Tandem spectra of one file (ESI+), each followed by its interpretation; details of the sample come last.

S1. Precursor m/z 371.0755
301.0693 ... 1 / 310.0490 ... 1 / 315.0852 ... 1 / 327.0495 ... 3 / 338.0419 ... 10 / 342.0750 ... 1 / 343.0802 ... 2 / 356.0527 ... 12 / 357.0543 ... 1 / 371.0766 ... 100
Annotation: Ion C19H15O8+, likely [M+H]+ of C19H14O8; structure open. Retention time: 5.9 min.
Peaks:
371.0766 C19H15O8+ precursor
356.0527 C18H12O8+•
343.0802 C18H15O7+ (loss of CO)
338.0419 C18H10O7+•
327.0495 C17H11O7+ (loss of C2H4O)
315.0852 C17H15O6+ (loss of C2O2)
301.0693 C16H13O6+ (loss of C3H2O2)

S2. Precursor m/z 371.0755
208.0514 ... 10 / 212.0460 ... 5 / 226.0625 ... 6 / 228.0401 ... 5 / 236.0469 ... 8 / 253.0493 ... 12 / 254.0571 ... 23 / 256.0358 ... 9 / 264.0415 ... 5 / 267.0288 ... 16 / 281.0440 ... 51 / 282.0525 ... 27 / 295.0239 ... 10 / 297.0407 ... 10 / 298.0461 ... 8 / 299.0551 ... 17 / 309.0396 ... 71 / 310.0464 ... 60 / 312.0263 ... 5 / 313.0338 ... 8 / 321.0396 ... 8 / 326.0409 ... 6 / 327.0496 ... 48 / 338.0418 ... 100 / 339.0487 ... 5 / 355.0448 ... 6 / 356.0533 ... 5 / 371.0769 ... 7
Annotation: Ion C19H15O8+, likely [M+H]+ of C19H14O8; structure open. Retention time: 5.9 min.
Peaks:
371.0769 C19H15O8+ precursor
355.0448 C18H11O8+ (loss of CH4)
339.0487 C18H11O7+ (loss of CH4O)
338.0418 C18H10O7+•
327.0496 C17H11O7+ (loss of C2H4O)
313.0338 C16H9O7+ (loss of C3H6O)
310.0464 C17H10O6+•
309.0396 C17H9O6+ (loss of C2H6O2)
299.0551 C16H11O6+ (loss of C3H4O2)
282.0525 C16H10O5+•
281.0440 C16H9O5+ (loss of C3H6O3)
254.0571 C15H10O4+•
253.0493 C15H9O4+

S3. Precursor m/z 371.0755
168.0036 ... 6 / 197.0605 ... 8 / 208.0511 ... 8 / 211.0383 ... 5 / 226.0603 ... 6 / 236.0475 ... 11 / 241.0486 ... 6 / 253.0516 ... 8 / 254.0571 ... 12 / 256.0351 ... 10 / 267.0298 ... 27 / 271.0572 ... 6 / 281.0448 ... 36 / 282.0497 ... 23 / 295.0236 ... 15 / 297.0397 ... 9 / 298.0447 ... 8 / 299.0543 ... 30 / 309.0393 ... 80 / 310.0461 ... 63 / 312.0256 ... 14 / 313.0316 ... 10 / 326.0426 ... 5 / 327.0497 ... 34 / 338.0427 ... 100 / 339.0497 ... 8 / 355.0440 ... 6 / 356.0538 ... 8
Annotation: Ion C19H15O8+, likely [M+H]+ of C19H14O8; structure open. Retention time: 5.9 min.
Peaks:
355.0440 C18H11O8+ (loss of CH4)
339.0497 C18H11O7+ (loss of CH4O)
338.0427 C18H10O7+•
327.0497 C17H11O7+ (loss of C2H4O)
313.0316 C16H9O7+ (loss of C3H6O)
310.0461 C17H10O6+•
309.0393 C17H9O6+ (loss of C2H6O2)
299.0543 C16H11O6+ (loss of C3H4O2)
297.0397 C16H9O6+ (loss of C3H6O2)
282.0497 C16H10O5+•
281.0448 C16H9O5+ (loss of C3H6O3)
254.0571 C15H10O4+•
241.0486 C14H9O4+
236.0475 C15H8O3+•
211.0383 C13H7O3+
197.0605 C13H9O2+

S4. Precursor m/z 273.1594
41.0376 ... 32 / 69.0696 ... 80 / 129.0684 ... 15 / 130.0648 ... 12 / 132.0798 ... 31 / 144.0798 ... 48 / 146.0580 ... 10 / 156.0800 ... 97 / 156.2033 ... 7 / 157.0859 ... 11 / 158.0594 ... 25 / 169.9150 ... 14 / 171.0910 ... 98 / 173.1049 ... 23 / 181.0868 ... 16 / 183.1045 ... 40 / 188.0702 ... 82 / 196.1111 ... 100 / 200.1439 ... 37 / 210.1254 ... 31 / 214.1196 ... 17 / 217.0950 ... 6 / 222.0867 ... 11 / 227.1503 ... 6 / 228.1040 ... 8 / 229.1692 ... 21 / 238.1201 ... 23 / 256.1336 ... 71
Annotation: Ion C16H21N2O2+, likely [M+H]+ of C16H20N2O2; structure open. Retention time: 5.9 min.
Chance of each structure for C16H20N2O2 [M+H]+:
CC(C)=CCc1cccc2[nH]cc(CC(N)C(=O)O)c12 (0.35)
7-(3-methylbut-2-enyl)-tryptophan, CC(C)=CCc1cccc2c(CC(N)C(=O)O)c[nH]c12 (0.11)
CC(C)=CCc1[nH]c2ccccc2c1CC(N)C(=O)O (0.04)
not listed (0.50)
Peaks:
256.1336 C16H18NO2+ (loss of NH3)
229.1692 C15H21N2+ (loss of CO2)
217.0950 C12H13N2O2+ (loss of C4H8)
200.1439 C14H18N+ (loss of C2H3NO2)
196.1111 C14H14N+ (loss of C2H7NO2)
188.0702 C11H10NO2+ (loss of C5H11N)
183.1045 C13H13N+•
181.0868 C13H11N+•
171.0910 C11H11N2+
158.0594 C10H8NO+
156.0800 C11H10N+
144.0798 C10H10N+
132.0798 C9H10N+
130.0648 C9H8N+
129.0684 C10H9+
69.0696 C5H9+
41.0376 C3H5+

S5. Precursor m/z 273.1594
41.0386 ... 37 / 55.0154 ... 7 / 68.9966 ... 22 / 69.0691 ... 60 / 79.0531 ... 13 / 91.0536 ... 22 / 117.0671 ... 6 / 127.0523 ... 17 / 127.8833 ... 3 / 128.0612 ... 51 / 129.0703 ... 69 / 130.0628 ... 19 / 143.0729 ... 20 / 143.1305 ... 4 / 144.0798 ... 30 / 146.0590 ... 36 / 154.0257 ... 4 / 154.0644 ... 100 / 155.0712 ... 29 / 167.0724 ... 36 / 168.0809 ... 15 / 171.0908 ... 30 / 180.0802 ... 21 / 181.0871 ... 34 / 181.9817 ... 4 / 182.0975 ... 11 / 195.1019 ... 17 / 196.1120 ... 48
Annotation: Ion C16H21N2O2+, likely [M+H]+ of C16H20N2O2; structure open. Retention time: 5.9 min.
Chance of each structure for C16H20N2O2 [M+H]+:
CC(C)=CCc1cccc2[nH]cc(CC(N)C(=O)O)c12 (0.40)
7-(3-methylbut-2-enyl)-tryptophan, CC(C)=CCc1cccc2c(CC(N)C(=O)O)c[nH]c12 (0.08)
C=CC(C)(C)c1cccc2c(CC(N)C(=O)O)c[nH]c12 (0.04)
C=CC(C)(C)c1cccc2[nH]cc(CC(N)C(=O)O)c12 (0.04)
not listed (0.44)
Peaks:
196.1120 C14H14N+ (loss of C2H7NO2)
181.0871 C13H11N+•
180.0802 C13H10N+ (loss of C3H11NO2)
171.0908 C11H11N2+
168.0809 C12H10N+
167.0724 C12H9N+•
154.0644 C11H8N+
146.0590 C9H8NO+
144.0798 C10H10N+
143.0729 C10H9N+•
129.0703 C10H9+
128.0612 C10H8+•
91.0536 C7H7+
79.0531 C6H7+
69.0691 C5H9+
68.9966 C3HO2+
41.0386 C3H5+

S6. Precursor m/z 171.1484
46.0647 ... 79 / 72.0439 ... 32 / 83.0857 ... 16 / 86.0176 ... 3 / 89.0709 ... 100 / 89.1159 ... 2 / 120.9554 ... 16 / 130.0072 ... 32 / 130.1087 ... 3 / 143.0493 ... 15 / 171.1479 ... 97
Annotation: [M+H]+ of C9H18N2O: 3-Cyclohexyl-1,1-dimethylurea, CN(C)C(=O)NC1CCCCC1, or an isomer much like it. Retention time: 6.0 min.
Chance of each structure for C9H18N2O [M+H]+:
3-Cyclohexyl-1,1-dimethylurea, CN(C)C(=O)NC1CCCCC1 (0.44)
not listed (0.56)
Peaks:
171.1479 C9H19N2O+ precursor
89.0709 C3H9N2O+ (loss of C6H10)
83.0857 C6H11+ (loss of C3H8N2O)
72.0439 C3H6NO+ (loss of C6H13N)
46.0647 C2H8N+

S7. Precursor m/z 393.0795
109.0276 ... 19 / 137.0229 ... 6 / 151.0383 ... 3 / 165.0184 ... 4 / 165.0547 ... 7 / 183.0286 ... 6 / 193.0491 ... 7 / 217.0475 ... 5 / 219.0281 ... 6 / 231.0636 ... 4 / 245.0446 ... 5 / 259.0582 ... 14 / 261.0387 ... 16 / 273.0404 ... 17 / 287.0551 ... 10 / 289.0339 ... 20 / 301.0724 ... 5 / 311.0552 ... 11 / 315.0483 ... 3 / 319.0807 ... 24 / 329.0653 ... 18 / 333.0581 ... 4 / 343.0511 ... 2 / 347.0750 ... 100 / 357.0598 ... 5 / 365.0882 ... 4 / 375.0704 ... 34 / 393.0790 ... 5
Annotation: The ion is C18H17O10+. Retention time: 6.0 min.
Peaks:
393.0790 C18H17O10+ precursor
375.0704 C18H15O9+ (loss of H2O)
357.0598 C18H13O8+ (loss of 2 H2O)
347.0750 C17H15O8+ (loss of CH2O2)
329.0653 C17H13O7+ (loss of CH2O2 + H2O)
319.0807 C16H15O7+ (loss of C2H2O3)
311.0552 C17H11O6+ (loss of CH6O4)
289.0339 C14H9O7+
287.0551 C15H11O6+
273.0404 C14H9O6+
261.0387 C13H9O6+
259.0582 C14H11O5+
245.0446 C13H9O5+
219.0281 C11H7O5+
217.0475 C12H9O4+
193.0491 C10H9O4+
183.0286 C8H7O5+
165.0547 C9H9O3+
165.0184 C8H5O4+
137.0229 C7H5O3+
109.0276 C6H5O2+

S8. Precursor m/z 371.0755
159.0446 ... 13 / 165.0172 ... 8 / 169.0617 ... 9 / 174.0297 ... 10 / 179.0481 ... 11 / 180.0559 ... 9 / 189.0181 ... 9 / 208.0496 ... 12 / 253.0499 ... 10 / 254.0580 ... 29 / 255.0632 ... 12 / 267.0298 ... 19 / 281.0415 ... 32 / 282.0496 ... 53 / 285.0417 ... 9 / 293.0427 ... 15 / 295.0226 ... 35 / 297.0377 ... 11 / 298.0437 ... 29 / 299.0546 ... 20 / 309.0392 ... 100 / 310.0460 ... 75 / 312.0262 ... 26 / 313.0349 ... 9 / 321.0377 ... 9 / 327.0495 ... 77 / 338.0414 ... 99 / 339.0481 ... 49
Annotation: Ion C19H15O8+, likely [M+H]+ of C19H14O8; structure open. Retention time: 6.0 min.
Peaks:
339.0481 C18H11O7+ (loss of CH4O)
338.0414 C18H10O7+•
327.0495 C17H11O7+ (loss of C2H4O)
313.0349 C16H9O7+ (loss of C3H6O)
310.0460 C17H10O6+•
309.0392 C17H9O6+ (loss of C2H6O2)
299.0546 C16H11O6+ (loss of C3H4O2)
297.0377 C16H9O6+ (loss of C3H6O2)
293.0427 C17H9O5+ (loss of C2H6O3)
282.0496 C16H10O5+•
254.0580 C15H10O4+•
253.0499 C15H9O4+
179.0481 C13H7O+
165.0172 C8H5O4+
159.0446 C10H7O2+

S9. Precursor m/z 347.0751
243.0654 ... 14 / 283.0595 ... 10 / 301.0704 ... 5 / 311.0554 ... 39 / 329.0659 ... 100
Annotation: The ion is C17H15O8+. Retention time: 6.0 min.
Peaks:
329.0659 C17H13O7+ (loss of H2O)
311.0554 C17H11O6+ (loss of 2 H2O)
301.0704 C16H13O6+ (loss of CH2O2)
283.0595 C16H11O5+ (loss of CH2O2 + H2O)
243.0654 C14H11O4+

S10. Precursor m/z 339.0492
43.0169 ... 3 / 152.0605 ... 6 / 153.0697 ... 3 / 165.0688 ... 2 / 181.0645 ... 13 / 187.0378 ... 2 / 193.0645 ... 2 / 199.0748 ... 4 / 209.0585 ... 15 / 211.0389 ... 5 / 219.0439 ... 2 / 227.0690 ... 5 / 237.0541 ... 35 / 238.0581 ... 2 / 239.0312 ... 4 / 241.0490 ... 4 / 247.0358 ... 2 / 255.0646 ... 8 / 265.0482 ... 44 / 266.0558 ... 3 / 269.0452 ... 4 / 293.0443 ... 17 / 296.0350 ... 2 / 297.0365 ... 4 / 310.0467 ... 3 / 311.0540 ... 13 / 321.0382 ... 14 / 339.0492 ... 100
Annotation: The ion is C18H11O7+. Retention time: 6.0 min.
Peaks:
339.0492 C18H11O7+ precursor
311.0540 C17H11O6+ (loss of CO)
297.0365 C16H9O6+ (loss of C2H2O)
293.0443 C17H9O5+ (loss of CH2O2)
269.0452 C15H9O5+ (loss of C3H2O2)
265.0482 C16H9O4+ (loss of C2H2O3)
255.0646 C15H11O4+ (loss of C3O3)
241.0490 C14H9O4+ (loss of C4H2O3)
237.0541 C15H9O3+
211.0389 C13H7O3+
209.0585 C14H9O2+
193.0645 C14H9O+
187.0378 C11H7O3+
152.0605 C12H8+•
43.0169 C2H3O+

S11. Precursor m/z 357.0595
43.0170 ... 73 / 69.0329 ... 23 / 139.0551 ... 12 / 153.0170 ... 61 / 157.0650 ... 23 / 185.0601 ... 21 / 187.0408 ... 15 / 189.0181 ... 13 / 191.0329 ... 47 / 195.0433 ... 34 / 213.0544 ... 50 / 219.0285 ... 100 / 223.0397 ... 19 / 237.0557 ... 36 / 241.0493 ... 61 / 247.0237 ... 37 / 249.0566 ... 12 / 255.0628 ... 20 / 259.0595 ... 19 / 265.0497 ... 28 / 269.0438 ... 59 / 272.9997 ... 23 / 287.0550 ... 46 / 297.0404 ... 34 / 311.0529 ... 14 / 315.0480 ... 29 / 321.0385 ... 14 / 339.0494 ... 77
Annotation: The ion is C18H13O8+. Retention time: 6.0 min.
Peaks:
339.0494 C18H11O7+ (loss of H2O)
315.0480 C16H11O7+ (loss of C2H2O)
311.0529 C17H11O6+ (loss of CH2O2)
297.0404 C16H9O6+ (loss of C2H4O2)
287.0550 C15H11O6+ (loss of C3H2O2)
269.0438 C15H9O5+ (loss of C3H4O3)
265.0497 C16H9O4+ (loss of C2H4O4)
259.0595 C14H11O5+ (loss of C4H2O3)
255.0628 C15H11O4+
247.0237 C12H7O6+
241.0493 C14H9O4+
219.0285 C11H7O5+
213.0544 C13H9O3+
195.0433 C13H7O2+
191.0329 C10H7O4+
185.0601 C12H9O2+
157.0650 C11H9O+
153.0170 C7H5O4+
69.0329 C4H5O+
43.0170 C2H3O+

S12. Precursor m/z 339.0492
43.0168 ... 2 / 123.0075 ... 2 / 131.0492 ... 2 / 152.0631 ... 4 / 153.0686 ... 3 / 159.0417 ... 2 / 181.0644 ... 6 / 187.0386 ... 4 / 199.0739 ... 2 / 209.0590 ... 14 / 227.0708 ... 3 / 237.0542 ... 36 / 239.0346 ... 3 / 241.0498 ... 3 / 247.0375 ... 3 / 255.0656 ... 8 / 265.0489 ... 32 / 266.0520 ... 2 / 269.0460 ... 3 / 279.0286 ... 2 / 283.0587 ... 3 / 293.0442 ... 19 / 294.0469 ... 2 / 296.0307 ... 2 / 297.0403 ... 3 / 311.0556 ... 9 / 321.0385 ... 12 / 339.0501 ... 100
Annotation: Ion C18H11O7+, likely [M+H]+ of C18H10O7; structure open. Retention time: 6.0 min.
Chance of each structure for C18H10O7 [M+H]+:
O=C1c2cc(O)c(O)c(O)c2C(=O)c2c1cc1cc(O)ccc1c2O (in silico) (0.06)
Cc1cc2cc3c(c(O)c2c(=O)o1)C(=O)c1c(O)cc(O)cc1C3=O (0.04)
O=C1C2=CC=CC(=O)C2(O)C(=O)c2c1cc1c(c2O)C2C=COC2O1 (0.04)
not listed (0.86)
Peaks:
339.0501 C18H11O7+ precursor
311.0556 C17H11O6+ (loss of CO)
297.0403 C16H9O6+ (loss of C2H2O)
293.0442 C17H9O5+ (loss of CH2O2)
283.0587 C16H11O5+ (loss of C2O2)
265.0489 C16H9O4+ (loss of C2H2O3)
255.0656 C15H11O4+ (loss of C3O3)
241.0498 C14H9O4+ (loss of C4H2O3)
237.0542 C15H9O3+
209.0590 C14H9O2+
187.0386 C11H7O3+
43.0168 C2H3O+

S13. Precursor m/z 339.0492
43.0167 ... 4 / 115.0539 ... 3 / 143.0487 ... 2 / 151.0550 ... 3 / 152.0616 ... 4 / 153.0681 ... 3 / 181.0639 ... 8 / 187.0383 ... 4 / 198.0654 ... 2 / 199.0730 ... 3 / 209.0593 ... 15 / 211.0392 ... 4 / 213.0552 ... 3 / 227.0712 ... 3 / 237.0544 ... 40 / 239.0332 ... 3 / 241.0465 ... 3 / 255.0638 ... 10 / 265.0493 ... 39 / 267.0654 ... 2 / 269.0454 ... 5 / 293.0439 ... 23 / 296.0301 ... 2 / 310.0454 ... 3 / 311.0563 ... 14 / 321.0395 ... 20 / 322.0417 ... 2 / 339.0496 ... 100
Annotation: Ion C18H11O7+, likely [M+H]+ of C18H10O7; structure open. Retention time: 6.1 min.
Chance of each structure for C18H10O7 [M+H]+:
O=C1c2cc(O)c(O)c(O)c2C(=O)c2c1cc1cc(O)ccc1c2O (in silico) (0.06)
Cc1cc2cc3c(c(O)c2c(=O)o1)C(=O)c1c(O)cc(O)cc1C3=O (0.04)
O=C1C2=CC=CC(=O)C2(O)C(=O)c2c1cc1c(c2O)C2C=COC2O1 (0.04)
not listed (0.86)
Peaks:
339.0496 C18H11O7+ precursor
311.0563 C17H11O6+ (loss of CO)
293.0439 C17H9O5+ (loss of CH2O2)
269.0454 C15H9O5+ (loss of C3H2O2)
267.0654 C16H11O4+ (loss of C2O3)
265.0493 C16H9O4+ (loss of C2H2O3)
255.0638 C15H11O4+ (loss of C3O3)
237.0544 C15H9O3+
211.0392 C13H7O3+
209.0593 C14H9O2+
187.0383 C11H7O3+
143.0487 C10H7O+
43.0167 C2H3O+

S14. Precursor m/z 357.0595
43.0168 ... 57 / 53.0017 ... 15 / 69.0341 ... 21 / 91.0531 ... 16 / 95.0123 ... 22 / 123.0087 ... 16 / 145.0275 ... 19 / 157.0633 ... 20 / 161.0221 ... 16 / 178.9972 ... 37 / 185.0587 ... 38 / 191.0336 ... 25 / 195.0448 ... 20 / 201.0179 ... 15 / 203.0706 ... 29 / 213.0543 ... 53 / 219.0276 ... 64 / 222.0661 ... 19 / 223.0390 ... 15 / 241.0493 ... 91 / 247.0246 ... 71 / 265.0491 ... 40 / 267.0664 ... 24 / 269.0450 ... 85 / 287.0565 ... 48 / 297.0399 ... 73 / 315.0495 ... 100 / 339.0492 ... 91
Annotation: The ion is C18H13O8+. Retention time: 6.1 min.
Peaks:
339.0492 C18H11O7+ (loss of H2O)
315.0495 C16H11O7+ (loss of C2H2O)
297.0399 C16H9O6+ (loss of C2H4O2)
269.0450 C15H9O5+ (loss of C3H4O3)
265.0491 C16H9O4+ (loss of C2H4O4)
247.0246 C12H7O6+
241.0493 C14H9O4+
222.0661 C15H10O2+•
219.0276 C11H7O5+
213.0543 C13H9O3+
195.0448 C13H7O2+
191.0336 C10H7O4+
185.0587 C12H9O2+
161.0221 C9H5O3+
157.0633 C11H9O+
145.0275 C9H5O2+
95.0123 C5H3O2+
91.0531 C7H7+
69.0341 C4H5O+
53.0017 C3HO+
43.0168 C2H3O+

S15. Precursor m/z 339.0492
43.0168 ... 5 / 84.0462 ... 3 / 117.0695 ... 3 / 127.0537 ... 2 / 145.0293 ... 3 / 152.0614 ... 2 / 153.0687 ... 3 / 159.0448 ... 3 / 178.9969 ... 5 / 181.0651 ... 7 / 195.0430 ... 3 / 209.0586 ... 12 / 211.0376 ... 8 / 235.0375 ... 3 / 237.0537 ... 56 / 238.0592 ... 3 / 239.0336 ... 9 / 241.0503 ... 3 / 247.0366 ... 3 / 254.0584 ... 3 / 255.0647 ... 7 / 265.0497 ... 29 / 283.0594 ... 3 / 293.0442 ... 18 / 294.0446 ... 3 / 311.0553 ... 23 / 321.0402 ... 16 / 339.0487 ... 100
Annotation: The ion is C18H11O7+. Retention time: 6.1 min.
Peaks:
339.0487 C18H11O7+ precursor
311.0553 C17H11O6+ (loss of CO)
293.0442 C17H9O5+ (loss of CH2O2)
283.0594 C16H11O5+ (loss of C2O2)
265.0497 C16H9O4+ (loss of C2H2O3)
255.0647 C15H11O4+ (loss of C3O3)
241.0503 C14H9O4+ (loss of C4H2O3)
237.0537 C15H9O3+
211.0376 C13H7O3+
209.0586 C14H9O2+
195.0430 C13H7O2+
127.0537 C10H7+
43.0168 C2H3O+

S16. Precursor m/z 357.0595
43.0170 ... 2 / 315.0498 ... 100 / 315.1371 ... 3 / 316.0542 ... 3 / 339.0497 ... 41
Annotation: Ion C18H13O8+, likely [M+H]+ of C18H12O8; structure open. Retention time: 6.1 min.
Peaks:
339.0497 C18H11O7+ (loss of H2O)
315.0498 C16H11O7+ (loss of C2H2O)

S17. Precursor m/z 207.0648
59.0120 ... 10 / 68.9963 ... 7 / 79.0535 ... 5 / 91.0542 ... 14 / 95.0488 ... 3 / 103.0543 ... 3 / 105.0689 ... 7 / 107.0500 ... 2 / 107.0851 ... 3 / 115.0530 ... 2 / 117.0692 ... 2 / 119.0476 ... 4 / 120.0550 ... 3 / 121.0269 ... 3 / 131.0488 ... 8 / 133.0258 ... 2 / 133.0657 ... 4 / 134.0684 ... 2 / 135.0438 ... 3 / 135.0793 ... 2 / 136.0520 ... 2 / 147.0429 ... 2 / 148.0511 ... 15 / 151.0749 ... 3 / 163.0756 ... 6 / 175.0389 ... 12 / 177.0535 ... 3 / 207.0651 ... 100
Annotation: Ion C11H11O4+, likely [M+H]+ of C11H10O4; structure open. Retention time: 6.1 min.
Peaks:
207.0651 C11H11O4+ precursor
177.0535 C10H9O3+ (loss of CH2O)
175.0389 C10H7O3+ (loss of CH4O)
163.0756 C10H11O2+ (loss of CO2)
151.0749 C9H11O2+ (loss of C2O2)
148.0511 C9H8O2+•
147.0429 C9H7O2+ (loss of C2H4O2)
136.0520 C8H8O2+•
135.0793 C9H11O+ (loss of C2O3)
135.0438 C8H7O2+ (loss of C3H4O2)
131.0488 C9H7O+ (loss of C2H4O3)
117.0692 C9H9+ (loss of C2H2O4)
115.0530 C9H7+ (loss of C2H4O4)
107.0851 C8H11+ (loss of C3O4)
107.0500 C7H7O+
105.0689 C8H9+
103.0543 C8H7+
95.0488 C6H7O+
91.0542 C7H7+
79.0535 C6H7+
68.9963 C3HO2+
59.0120 C2H3O2+

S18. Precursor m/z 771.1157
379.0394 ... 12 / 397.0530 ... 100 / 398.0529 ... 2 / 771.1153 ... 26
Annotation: No confident match or formula. Retention time: 6.1 min.

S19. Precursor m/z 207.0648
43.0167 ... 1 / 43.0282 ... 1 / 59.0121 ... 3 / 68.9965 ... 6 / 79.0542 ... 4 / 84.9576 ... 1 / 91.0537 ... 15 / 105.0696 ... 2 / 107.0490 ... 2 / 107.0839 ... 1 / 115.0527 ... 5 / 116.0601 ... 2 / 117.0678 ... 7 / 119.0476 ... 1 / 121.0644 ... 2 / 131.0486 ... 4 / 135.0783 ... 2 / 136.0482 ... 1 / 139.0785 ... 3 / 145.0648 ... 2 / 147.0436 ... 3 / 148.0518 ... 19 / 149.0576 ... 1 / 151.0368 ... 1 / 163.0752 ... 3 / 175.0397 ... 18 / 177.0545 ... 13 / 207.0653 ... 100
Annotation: Ion C11H11O4+, likely [M+H]+ of C11H10O4; structure open. Retention time: 6.2 min.
Peaks:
207.0653 C11H11O4+ precursor
177.0545 C10H9O3+ (loss of CH2O)
175.0397 C10H7O3+ (loss of CH4O)
163.0752 C10H11O2+ (loss of CO2)
148.0518 C9H8O2+•
147.0436 C9H7O2+ (loss of C2H4O2)
145.0648 C10H9O+ (loss of CH2O3)
131.0486 C9H7O+ (loss of C2H4O3)
121.0644 C8H9O+ (loss of C3H2O3)
107.0490 C7H7O+
105.0696 C8H9+
91.0537 C7H7+
79.0542 C6H7+
68.9965 C3HO2+
59.0121 C2H3O2+
43.0167 C2H3O+

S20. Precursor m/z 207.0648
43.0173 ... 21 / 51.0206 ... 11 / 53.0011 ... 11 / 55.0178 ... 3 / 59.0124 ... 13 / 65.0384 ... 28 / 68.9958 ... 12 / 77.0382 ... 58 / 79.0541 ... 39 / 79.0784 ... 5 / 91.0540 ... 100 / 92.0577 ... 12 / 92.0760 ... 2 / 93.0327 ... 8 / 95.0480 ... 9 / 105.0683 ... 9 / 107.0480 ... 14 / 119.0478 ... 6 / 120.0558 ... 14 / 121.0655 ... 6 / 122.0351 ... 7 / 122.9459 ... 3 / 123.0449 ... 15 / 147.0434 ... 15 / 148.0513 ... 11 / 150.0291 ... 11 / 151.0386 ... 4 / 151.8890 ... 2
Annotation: The ion is C11H11O4+. Retention time: 6.2 min.
Peaks:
148.0513 C9H8O2+•
147.0434 C9H7O2+ (loss of C2H4O2)
121.0655 C8H9O+ (loss of C3H2O3)
120.0558 C8H8O+•
119.0478 C8H7O+ (loss of C3H4O3)
107.0480 C7H7O+
95.0480 C6H7O+
93.0327 C6H5O+
91.0540 C7H7+
79.0541 C6H7+
77.0382 C6H5+
68.9958 C3HO2+
65.0384 C5H5+
59.0124 C2H3O2+
53.0011 C3HO+
43.0173 C2H3O+

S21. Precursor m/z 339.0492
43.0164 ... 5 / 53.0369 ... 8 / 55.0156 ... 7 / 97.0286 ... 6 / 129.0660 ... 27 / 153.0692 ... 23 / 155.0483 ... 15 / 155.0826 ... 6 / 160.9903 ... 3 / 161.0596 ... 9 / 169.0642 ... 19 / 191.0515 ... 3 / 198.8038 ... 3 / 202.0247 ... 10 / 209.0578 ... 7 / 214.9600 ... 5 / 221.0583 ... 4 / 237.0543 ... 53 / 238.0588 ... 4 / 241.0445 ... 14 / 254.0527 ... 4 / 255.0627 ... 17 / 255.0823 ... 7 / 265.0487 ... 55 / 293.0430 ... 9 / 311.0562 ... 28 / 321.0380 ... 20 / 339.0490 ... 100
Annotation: Ion C18H11O7+, likely [M+H]+ of C18H10O7; structure open. Retention time: 6.2 min.
Peaks:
339.0490 C18H11O7+ precursor
311.0562 C17H11O6+ (loss of CO)
293.0430 C17H9O5+ (loss of CH2O2)
265.0487 C16H9O4+ (loss of C2H2O3)
255.0627 C15H11O4+ (loss of C3O3)
237.0543 C15H9O3+
221.0583 C15H9O2+
209.0578 C14H9O2+
202.0247 C11H6O4+•
155.0483 C11H7O+

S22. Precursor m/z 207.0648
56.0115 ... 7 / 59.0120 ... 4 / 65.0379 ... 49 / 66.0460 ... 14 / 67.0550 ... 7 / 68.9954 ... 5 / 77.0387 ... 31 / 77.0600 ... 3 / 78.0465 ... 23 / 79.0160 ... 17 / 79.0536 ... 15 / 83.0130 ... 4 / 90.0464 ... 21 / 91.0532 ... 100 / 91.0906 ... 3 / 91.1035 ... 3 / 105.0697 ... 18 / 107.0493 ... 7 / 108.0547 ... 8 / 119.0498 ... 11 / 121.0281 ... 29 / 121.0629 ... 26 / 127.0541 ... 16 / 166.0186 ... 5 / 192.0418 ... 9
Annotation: The ion is C11H11O4+. Retention time: 6.2 min.
Peaks:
127.0541 C10H7+ (loss of CH4O4)
121.0281 C7H5O2+ (loss of C4H6O2)
119.0498 C8H7O+ (loss of C3H4O3)
107.0493 C7H7O+
105.0697 C8H9+
91.0532 C7H7+
90.0464 C7H6+•
79.0536 C6H7+
78.0465 C6H6+•
77.0387 C6H5+
67.0550 C5H7+
65.0379 C5H5+
59.0120 C2H3O2+

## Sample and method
Organism or sample type: Aspergillus section Flavi
MS platform: Agilent Quadrupole Time-of-Flight LC/MS
Study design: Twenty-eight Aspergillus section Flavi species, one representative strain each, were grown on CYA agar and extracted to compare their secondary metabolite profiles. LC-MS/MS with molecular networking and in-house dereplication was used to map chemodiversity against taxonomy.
Material: agar culture plugs
Medium: Czapek yeast agar (CYA)
Time: 7 days
Extract: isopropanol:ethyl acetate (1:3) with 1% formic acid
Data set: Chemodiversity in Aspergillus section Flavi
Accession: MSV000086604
